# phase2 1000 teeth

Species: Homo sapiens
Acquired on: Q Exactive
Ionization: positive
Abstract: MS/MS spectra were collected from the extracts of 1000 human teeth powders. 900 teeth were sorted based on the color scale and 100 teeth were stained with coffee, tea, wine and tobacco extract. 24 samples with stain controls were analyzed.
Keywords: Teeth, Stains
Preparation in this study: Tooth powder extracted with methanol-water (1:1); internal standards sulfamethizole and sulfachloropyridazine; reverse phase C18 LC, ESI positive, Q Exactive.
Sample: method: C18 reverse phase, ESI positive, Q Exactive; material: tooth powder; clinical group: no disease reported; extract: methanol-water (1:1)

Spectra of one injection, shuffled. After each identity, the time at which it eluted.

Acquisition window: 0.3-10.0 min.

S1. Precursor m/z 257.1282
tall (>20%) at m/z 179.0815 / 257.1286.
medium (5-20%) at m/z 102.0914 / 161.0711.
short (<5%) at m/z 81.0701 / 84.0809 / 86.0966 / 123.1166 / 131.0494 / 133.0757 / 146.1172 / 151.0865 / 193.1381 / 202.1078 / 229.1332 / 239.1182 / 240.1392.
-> The ion is C15H17N2O2+. Retention 152 s.
Peak assignments: 81.0701 C6H9+ (C9H8N2O2 lost); 86.0966 C5H12N+ (C10H5NO2 lost); 102.0914 C5H12NO+ (C10H5NO lost); 133.0757 C8H9N2+ (C7H8O2 lost); 161.0711 C9H9N2O+ (C6H8O lost); 179.0815 C9H11N2O2+ (C6H6 lost); 257.1286 C15H17N2O2+ (precursor)

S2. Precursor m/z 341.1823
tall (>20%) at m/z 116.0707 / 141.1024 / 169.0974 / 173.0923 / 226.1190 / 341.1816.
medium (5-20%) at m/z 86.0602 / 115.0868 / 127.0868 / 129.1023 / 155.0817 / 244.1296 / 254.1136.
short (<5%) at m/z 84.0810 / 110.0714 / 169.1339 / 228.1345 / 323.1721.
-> Ion C15H25N4O5+, likely [M+H]+ of C15H24N4O5; structure open. Likely class: Polypeptides. Retention 28 s.
Candidates for C15H24N4O5 [M+H]+, with the chance of each: CC(NC(=O)C1CCCN1)C(=O)NCC(=O)N1CCCC1C(=O)O (in silico): 0.21; something else: 0.79
Peak assignments: 86.0602 C4H8NO+; 115.0868 C5H11N2O+; 116.0707 C5H10NO2+; 127.0868 C6H11N2O+; 129.1023 C6H13N2O+; 141.1024 C7H13N2O+; 155.0817 C7H11N2O2+ (C8H14N2O3 lost); 169.0974 C8H13N2O2+ (C7H12N2O3 lost); 173.0923 C7H13N2O3+ (C8H12N2O2 lost); 226.1190 C10H16N3O3+ (C5H9NO2 lost); 244.1296 C10H18N3O4+ (C5H7NO lost); 254.1136 C11H16N3O4+ (C4H9NO lost); 323.1721 C15H23N4O4+ (H2O lost); 341.1816 C15H25N4O5+ (precursor)

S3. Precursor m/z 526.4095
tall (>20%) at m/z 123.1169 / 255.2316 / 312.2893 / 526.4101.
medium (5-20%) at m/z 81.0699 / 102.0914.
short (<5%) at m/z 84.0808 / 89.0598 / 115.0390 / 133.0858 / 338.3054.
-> Formula only (level 4): ion C30H56NO6+; adduct uncertain. Retention 342 s.
Peak assignments: 81.0699 C6H9+; 115.0390 C5H7O3+; 123.1169 C9H15+; 255.2316 C16H31O2+; 312.2893 C19H38NO2+; 338.3054 C21H40NO2+ (C9H16O4 lost); 526.4101 C30H56NO6+ (precursor)

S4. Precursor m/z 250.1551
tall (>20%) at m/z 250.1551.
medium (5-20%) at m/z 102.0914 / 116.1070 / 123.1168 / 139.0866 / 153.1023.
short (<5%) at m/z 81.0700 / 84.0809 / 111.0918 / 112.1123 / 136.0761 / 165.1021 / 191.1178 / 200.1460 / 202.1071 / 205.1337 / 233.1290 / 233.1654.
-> Ion C13H20N3O2+, likely [M+H]+ of C13H19N3O2; structure open. Retention 120 s.
Peak assignments: 81.0700 C6H9+ (C7H11N3O2 lost); 84.0809 C5H10N+ (C8H10N2O2 lost); 102.0914 C5H12NO+ (C8H8N2O lost); 111.0918 C6H11N2+ (C7H9NO2 lost); 112.1123 C7H14N+ (C6H6N2O2 lost); 116.1070 C6H14NO+ (C7H6N2O lost); 123.1168 C9H15+ (C4H5N3O2 lost); 136.0761 C8H10NO+ (C5H10N2O lost); 139.0866 C7H11N2O+ (C6H9NO lost); 153.1023 C8H13N2O+ (C5H7NO lost); 165.1021 C9H13N2O+ (C4H7NO lost); 191.1178 C11H15N2O+ (C2H5NO lost); 205.1337 C12H17N2O+ (CH3NO lost); 233.1290 C13H17N2O2+ (NH3 lost); 250.1551 C13H20N3O2+ (precursor)

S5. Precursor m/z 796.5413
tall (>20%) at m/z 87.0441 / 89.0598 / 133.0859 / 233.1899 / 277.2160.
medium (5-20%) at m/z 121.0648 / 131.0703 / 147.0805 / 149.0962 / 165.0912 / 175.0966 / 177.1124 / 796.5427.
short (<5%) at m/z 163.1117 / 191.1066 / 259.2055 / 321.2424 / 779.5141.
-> Ion C40H78NO14+, likely [M+NH4]+ of C40H74O14; structure open. Likely class: Benzene and substituted derivatives. Retention 311 s.
Candidates for C40H74O14 [M+NH4]+, with the chance of each: Triton X-100.13, CC(C)(C)CC(C)(C)c1ccc(OCCOCCOCCOCCOCCOCCOCCOCCOCCOCCOCCOCCOCCO)cc1: 0.48; CCCCCCCCc1ccc(OCCOCCOCCOCCOCCOCCOCCOCCOCCOCCOCCOCCOCCO)cc1: 0.15; something else: 0.37
Peak assignments: 87.0441 C4H7O2+; 89.0598 C4H9O2+; 121.0648 C8H9O+; 131.0703 C6H11O3+; 133.0859 C6H13O3+; 147.0805 C10H11O+; 149.0962 C10H13O+; 165.0912 C10H13O2+; 175.0966 C8H15O4+; 177.1124 C8H17O4+; 191.1066 C12H15O2+; 233.1899 C16H25O+; 277.2160 C18H29O2+; 321.2424 C20H33O3+; 796.5427 C40H78NO14+ (precursor)

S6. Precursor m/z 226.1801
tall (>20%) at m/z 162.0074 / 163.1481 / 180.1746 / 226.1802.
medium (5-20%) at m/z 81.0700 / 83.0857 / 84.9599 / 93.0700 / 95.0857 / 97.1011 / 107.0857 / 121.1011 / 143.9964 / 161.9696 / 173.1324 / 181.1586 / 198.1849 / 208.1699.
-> The ion is C13H24NO2+. Retention 205 s.
Candidates, with the chance of each: 13-amino-13-oxotridecanoic acid, NC(=O)CCCCCCCCCCCC(=O)O as [M+H-H2O]+ (in silico): 0.07; 12-cyanododecanoic acid, N#CCCCCCCCCCCCC(=O)O as [M+H]+: 0.04; something else: 0.89
Peak assignments: 81.0700 C6H9+ (C7H15NO2 lost); 83.0857 C6H11+ (C7H13NO2 lost); 93.0700 C7H9+ (C6H15NO2 lost); 95.0857 C7H11+ (C6H13NO2 lost); 97.1011 C7H13+ (C6H11NO2 lost); 107.0857 C8H11+ (C5H13NO2 lost); 121.1011 C9H13+ (C4H11NO2 lost); 163.1481 C12H19+ (CH5NO2 lost); 173.1324 C13H17+ (2 H2O + NH3 lost); 180.1746 C12H22N+ (CH2O2 lost); 181.1586 C12H21O+ (CH3NO lost); 198.1849 C12H24NO+ (CO lost); 208.1699 C13H22NO+ (H2O lost); 226.1802 C13H24NO2+ (precursor)

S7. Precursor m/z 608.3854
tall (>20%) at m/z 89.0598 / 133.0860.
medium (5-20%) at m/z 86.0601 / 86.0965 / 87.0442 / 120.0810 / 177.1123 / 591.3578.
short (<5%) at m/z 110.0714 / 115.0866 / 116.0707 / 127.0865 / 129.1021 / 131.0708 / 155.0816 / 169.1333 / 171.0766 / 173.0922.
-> The ion is C26H58NO14+. Likely class: Organooxygen compounds. Retention 141 s.
Peak assignments: 87.0442 C4H7O2+; 89.0598 C4H9O2+; 131.0708 C6H11O3+; 133.0860 C6H13O3+; 177.1123 C8H17O4+; 591.3578 C26H55O14+ (NH3 lost)

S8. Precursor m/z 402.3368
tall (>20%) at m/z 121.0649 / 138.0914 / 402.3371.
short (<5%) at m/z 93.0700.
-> Ion C26H44NO2+, likely [M+H]+ of C26H43NO2; structure open. Likely class: Phenols. Retention 392 s.
Peak assignments: 121.0649 C8H9O+; 138.0914 C8H12NO+; 402.3371 C26H44NO2+ (precursor)

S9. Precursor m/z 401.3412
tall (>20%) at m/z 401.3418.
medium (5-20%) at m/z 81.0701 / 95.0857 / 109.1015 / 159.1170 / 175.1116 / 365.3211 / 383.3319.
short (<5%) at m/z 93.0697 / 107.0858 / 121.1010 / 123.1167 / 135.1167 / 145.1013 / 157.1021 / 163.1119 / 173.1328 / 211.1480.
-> [M+H]+, C27H44O2, CC(C)CCCC(C)C1CCC2C3C(=O)C=C4CC(O)CCC4(C)C3CCC12C, 7-Oxocholesterol [level 2] Alternative with the same formula: Calcidiol (C=C1CCC(O)CC1=CC=C1CCCC2(C)C1CCC2C(C)CCCC(C)(C)O). Class: Lipids and lipid-like molecules / Steroids and steroid derivatives. Retention 428 s.
Peak assignments: 81.0701 C6H9+; 93.0697 C7H9+; 95.0857 C7H11+; 107.0858 C8H11+; 109.1015 C8H13+; 121.1010 C9H13+; 123.1167 C9H15+; 135.1167 C10H15+; 145.1013 C11H13+; 157.1021 C12H13+; 159.1170 C12H15+; 163.1119 C11H15O+; 173.1328 C13H17+; 175.1116 C12H15O+; 211.1480 C16H19+ (C11H26O2 lost); 365.3211 C27H41+ (2 H2O lost); 383.3319 C27H43O+ (H2O lost); 401.3418 C27H45O2+ (precursor)

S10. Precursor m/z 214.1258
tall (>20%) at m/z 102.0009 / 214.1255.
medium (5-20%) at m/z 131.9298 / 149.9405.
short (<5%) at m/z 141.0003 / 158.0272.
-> [M+H]+ of C11H19NOS: Octhilinone, CCCCCCCCn1sccc1=O. Retention 256 s.
Candidates for C11H19NOS [M+H]+, with the chance of each: Octhilinone, CCCCCCCCn1sccc1=O: 0.97; something else: 0.03
Peak assignments: 102.0009 C3H4NOS+ (C8H16 lost); 214.1255 C11H20NOS+ (precursor)

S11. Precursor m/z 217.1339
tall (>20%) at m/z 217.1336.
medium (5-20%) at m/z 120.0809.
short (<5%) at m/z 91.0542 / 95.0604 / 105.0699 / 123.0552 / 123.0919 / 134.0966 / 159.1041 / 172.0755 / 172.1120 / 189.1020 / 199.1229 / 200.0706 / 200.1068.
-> The ion is C13H17N2O+. Retention 115 s.
Peak assignments: 95.0604 C5H7N2+ (C8H10O lost); 120.0809 C8H10N+ (C5H7NO lost); 123.0552 C6H7N2O+ (C7H10 lost); 123.0919 C7H11N2+ (C6H6O lost); 134.0966 C9H12N+ (C4H5NO lost); 159.1041 C11H13N+•; 172.0755 C11H10NO+ (C2H7N lost); 172.1120 C12H14N+ (CH3NO lost); 189.1020 C11H13N2O+ (C2H4 lost); 199.1229 C13H15N2+ (H2O lost); 200.1068 C13H14NO+ (NH3 lost); 217.1336 C13H17N2O+ (precursor)

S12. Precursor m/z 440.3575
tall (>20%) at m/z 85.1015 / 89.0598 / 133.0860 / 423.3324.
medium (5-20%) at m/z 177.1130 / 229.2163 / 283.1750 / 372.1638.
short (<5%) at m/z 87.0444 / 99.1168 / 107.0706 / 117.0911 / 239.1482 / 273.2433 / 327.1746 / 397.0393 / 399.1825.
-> Ion C22H50NO7+, likely [M+NH4]+ of C22H46O7; structure open. Likely class: Organooxygen compounds. Retention 307 s.
Candidates for C22H46O7 [M+NH4]+, with the chance of each: CCCCCCCCCCOCCOCCOCCOCCOCCOCCO: 0.45; CC(C)CCCCCCCOCCOCCOCCOCCOCCOCCO: 0.06; something else: 0.49
Peak assignments: 85.1015 C6H13+; 89.0598 C4H9O2+; 133.0860 C6H13O3+; 177.1130 C8H17O4+; 229.2163 C14H29O2+; 283.1750 C12H27O7+ (C10H23N lost); 423.3324 C22H47O7+ (NH3 lost)

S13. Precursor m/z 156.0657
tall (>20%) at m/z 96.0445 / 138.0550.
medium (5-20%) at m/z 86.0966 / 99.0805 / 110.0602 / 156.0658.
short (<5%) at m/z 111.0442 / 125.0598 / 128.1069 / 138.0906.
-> Ion C7H10NO3+, likely [M+H]+ of C7H9NO3; structure open. Retention 92 s.
Candidates for C7H9NO3 [M+H]+, with the chance of each: 3-(5-oxo-1,2-dihydropyrrol-4-yl)propanoic acid, O=C(O)CCC1=CCNC1=O: 0.21; 3-(5-methyl-1,3-oxazol-4-yl)propanoic acid, Cc1ocnc1CCC(=O)O: 0.05; something else: 0.74
Peak assignments: 96.0445 C5H6NO+ (C2H4O2 lost); 110.0602 C6H8NO+ (CH2O2 lost); 138.0550 C7H8NO2+ (H2O lost); 156.0658 C7H10NO3+ (precursor)

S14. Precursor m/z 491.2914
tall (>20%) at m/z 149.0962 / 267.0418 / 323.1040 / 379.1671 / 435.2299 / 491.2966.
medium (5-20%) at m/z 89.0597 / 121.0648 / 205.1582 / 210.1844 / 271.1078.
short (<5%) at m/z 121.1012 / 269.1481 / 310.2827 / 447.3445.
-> Ion C28H44O5P+, likely [M+H]+ of C28H43O5P; structure open. Retention 402 s.
Peak assignments: 121.0648 C8H9O+; 121.1012 C9H13+; 149.0962 C10H13O+; 205.1582 C14H21O+; 267.0418 C12H12O5P+; 323.1040 C16H20O5P+ (C12H24 lost); 379.1671 C20H28O5P+ (C8H16 lost); 435.2299 C24H36O5P+ (C4H8 lost); 491.2966 C28H44O5P+ (precursor)

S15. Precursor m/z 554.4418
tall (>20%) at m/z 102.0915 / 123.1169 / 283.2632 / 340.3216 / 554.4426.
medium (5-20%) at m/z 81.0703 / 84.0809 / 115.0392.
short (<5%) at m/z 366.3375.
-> The ion is C32H60NO6+. Likely class: Fatty Acyls. Retention 376 s.
Peak assignments: 81.0703 C6H9+; 84.0809 C5H10N+; 102.0915 C5H12NO+; 115.0392 C5H7O3+; 123.1169 C9H15+; 283.2632 C18H35O2+; 340.3216 C21H42NO2+; 554.4426 C32H60NO6+ (precursor)

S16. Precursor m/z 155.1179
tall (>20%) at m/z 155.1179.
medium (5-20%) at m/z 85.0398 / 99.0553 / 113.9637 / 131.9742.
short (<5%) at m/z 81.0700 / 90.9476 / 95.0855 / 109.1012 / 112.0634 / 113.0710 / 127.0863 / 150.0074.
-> The ion is C8H15N2O+. This ion alone may not settle the call. Retention 150 s.
Peak assignments: 81.0700 C6H9+ (C2H6N2O lost); 85.0398 C3H5N2O+ (C5H10 lost); 95.0855 C7H11+ (CH4N2O lost); 99.0553 C4H7N2O+ (C4H8 lost); 113.0710 C5H9N2O+ (C3H6 lost); 127.0863 C6H11N2O+ (C2H4 lost); 155.1179 C8H15N2O+ (precursor)

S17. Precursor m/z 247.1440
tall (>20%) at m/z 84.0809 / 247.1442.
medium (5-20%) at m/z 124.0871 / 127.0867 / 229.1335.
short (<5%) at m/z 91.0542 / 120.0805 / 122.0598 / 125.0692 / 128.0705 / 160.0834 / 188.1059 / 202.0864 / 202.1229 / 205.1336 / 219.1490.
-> The ion is C14H19N2O2+. Retention 186 s.
Peak assignments: 84.0809 C5H10N+ (C9H9NO2 lost); 120.0805 C8H10N+ (C6H9NO2 lost); 127.0867 C6H11N2O+ (C8H8O lost); 128.0705 C6H10NO2+ (C8H9N lost); 202.1229 C13H16NO+ (CH3NO lost); 229.1335 C14H17N2O+ (H2O lost); 247.1442 C14H19N2O2+ (precursor)

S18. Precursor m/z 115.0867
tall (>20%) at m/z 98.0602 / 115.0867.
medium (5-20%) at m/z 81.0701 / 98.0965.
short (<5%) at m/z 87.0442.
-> The ion is C5H11N2O+. Retention 36 s.
Peak assignments: 98.0602 C5H8NO+ (NH3 lost); 115.0867 C5H11N2O+ (precursor)

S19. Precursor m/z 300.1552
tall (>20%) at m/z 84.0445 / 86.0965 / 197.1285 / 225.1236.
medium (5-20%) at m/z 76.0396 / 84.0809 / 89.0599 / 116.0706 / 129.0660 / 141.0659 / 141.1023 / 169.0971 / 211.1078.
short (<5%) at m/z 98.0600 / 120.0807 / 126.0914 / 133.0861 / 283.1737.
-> Ion C13H22N3O5+, likely [M+H]+ of C13H21N3O5; structure open. Retention 94 s.
Peak assignments: 76.0396 C2H6NO2+; 84.0445 C4H6NO+; 84.0809 C5H10N+; 86.0965 C5H12N+; 89.0599 C4H9O2+; 116.0706 C5H10NO2+ (C8H12N2O3 lost); 120.0807 C8H10N+ (C5H12N2O5 lost); 129.0660 C5H9N2O2+ (C8H13NO3 lost); 133.0861 C6H13O3+ (C7H9N3O2 lost); 141.0659 C6H9N2O2+ (C7H13NO3 lost); 141.1023 C7H13N2O+ (C6H9NO4 lost); 169.0971 C8H13N2O2+ (C5H9NO3 lost); 197.1285 C10H17N2O2+ (C3H5NO3 lost); 211.1078 C10H15N2O3+ (C3H7NO2 lost); 225.1236 C11H17N2O3+ (C2H5NO2 lost)

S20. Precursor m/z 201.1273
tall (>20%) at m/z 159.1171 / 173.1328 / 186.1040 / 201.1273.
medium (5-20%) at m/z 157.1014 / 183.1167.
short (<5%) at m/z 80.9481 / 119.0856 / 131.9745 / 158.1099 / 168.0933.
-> The ion is C14H17O+. Retention 355 s.
Peak assignments: 157.1014 C12H13+ (C2H4O lost); 159.1171 C12H15+ (C2H2O lost); 173.1328 C13H17+ (CO lost); 183.1167 C14H15+ (H2O lost); 186.1040 C13H14O+•; 201.1273 C14H17O+ (precursor)

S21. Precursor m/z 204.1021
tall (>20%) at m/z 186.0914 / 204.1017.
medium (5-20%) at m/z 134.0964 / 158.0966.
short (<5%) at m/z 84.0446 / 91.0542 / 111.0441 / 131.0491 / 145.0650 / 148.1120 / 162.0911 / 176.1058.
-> Ion C12H14NO2+, likely [M+H]+ of C12H13NO2; structure open. Retention 148 s.
Peak assignments: 134.0964 C9H12N+ (C3H2O2 lost); 158.0966 C11H12N+ (CH2O2 lost); 186.0914 C12H12NO+ (H2O lost); 204.1017 C12H14NO2+ (precursor)

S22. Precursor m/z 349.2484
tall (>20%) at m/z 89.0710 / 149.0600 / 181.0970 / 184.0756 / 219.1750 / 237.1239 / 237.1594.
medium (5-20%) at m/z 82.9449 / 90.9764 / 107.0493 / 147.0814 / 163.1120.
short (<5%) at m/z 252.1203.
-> Formula only (level 4): C20H32N2O3, [M+H]+. Retention 254 s.
Peak assignments: 89.0710 C3H9N2O+; 107.0493 C7H7O+; 147.0814 C10H11O+; 149.0600 C9H9O2+; 163.1120 C11H15O+ (C9H18N2O2 lost); 181.0970 C9H13N2O2+ (C11H20O lost); 184.0756 C12H10NO+ (C8H23NO2 lost); 219.1750 C15H23O+ (C5H10N2O2 lost); 237.1239 C12H17N2O3+ (C8H16 lost); 237.1594 C13H21N2O2+ (C7H12O lost)

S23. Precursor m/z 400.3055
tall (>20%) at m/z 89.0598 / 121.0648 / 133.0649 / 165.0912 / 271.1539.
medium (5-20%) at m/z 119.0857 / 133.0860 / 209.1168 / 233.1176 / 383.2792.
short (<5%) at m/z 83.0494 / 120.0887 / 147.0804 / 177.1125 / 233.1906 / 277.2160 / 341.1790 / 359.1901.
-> The ion is C22H42NO5+. Likely class: Benzene and substituted derivatives. Retention 316 s.
Peak assignments: 83.0494 C5H7O+; 119.0857 C9H11+; 121.0648 C8H9O+; 133.0649 C9H9O+; 147.0804 C10H11O+; 165.0912 C10H13O2+; 209.1168 C12H17O3+ (C10H25NO2 lost); 271.1539 C14H23O5+ (C8H19N lost); 383.2792 C22H39O5+ (NH3 lost)

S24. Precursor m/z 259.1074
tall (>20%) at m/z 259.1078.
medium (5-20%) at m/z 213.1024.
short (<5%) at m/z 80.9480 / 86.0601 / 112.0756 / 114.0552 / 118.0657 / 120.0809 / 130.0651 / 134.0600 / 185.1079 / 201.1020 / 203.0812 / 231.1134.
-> The ion is C14H15N2O3+. Retention 203 s.
Peak assignments: 86.0601 C4H8NO+ (C10H7NO2 lost); 112.0756 C6H10NO+ (C8H5NO2 lost); 114.0552 C5H8NO2+ (C9H7NO lost); 118.0657 C8H8N+ (C6H7NO3 lost); 120.0809 C8H10N+ (C6H5NO3 lost); 130.0651 C9H8N+ (C5H7NO3 lost); 134.0600 C8H8NO+ (C6H7NO2 lost); 185.1079 C12H13N2+ (C2H2O3 lost); 201.1020 C12H13N2O+ (C2H2O2 lost); 203.0812 C11H11N2O2+ (C3H4O lost); 213.1024 C13H13N2O+ (CH2O2 lost); 231.1134 C13H15N2O2+ (CO lost); 259.1078 C14H15N2O3+ (precursor)

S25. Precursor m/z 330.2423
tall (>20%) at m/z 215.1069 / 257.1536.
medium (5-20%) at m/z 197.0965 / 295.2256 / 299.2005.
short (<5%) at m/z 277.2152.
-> Ion C21H32NO2+, likely [M+NH4]+ of C21H28O2; structure open. Retention 292 s.
Peak assignments: 215.1069 C14H15O2+ (C7H17N lost); 257.1536 C17H21O2+ (C4H11N lost); 299.2005 C20H27O2+ (CH5N lost)

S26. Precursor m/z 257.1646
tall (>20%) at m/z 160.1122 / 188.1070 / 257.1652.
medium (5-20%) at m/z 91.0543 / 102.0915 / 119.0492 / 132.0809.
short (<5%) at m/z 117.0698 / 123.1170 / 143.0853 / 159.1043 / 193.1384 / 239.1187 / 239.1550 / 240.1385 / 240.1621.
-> The ion is C16H21N2O+. Retention 158 s.
Peak assignments: 91.0543 C7H7+ (C9H14N2O lost); 102.0915 C5H12NO+ (C11H9N lost); 119.0492 C8H7O+ (C8H14N2 lost); 132.0809 C9H10N+ (C7H11NO lost); 160.1122 C11H14N+ (C5H7NO lost); 188.1070 C12H14NO+ (C4H7N lost); 257.1652 C16H21N2O+ (precursor)

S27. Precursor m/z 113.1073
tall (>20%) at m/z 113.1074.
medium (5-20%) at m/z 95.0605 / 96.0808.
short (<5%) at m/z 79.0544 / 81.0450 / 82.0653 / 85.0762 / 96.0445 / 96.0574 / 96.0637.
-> Ion C6H13N2+, likely [M+H]+ of C6H12N2; structure open. Retention 17 s.
Peak assignments: 82.0653 C5H8N+ (CH5N lost); 85.0762 C4H9N2+ (C2H4 lost); 96.0808 C6H10N+ (NH3 lost); 113.1074 C6H13N2+ (precursor)
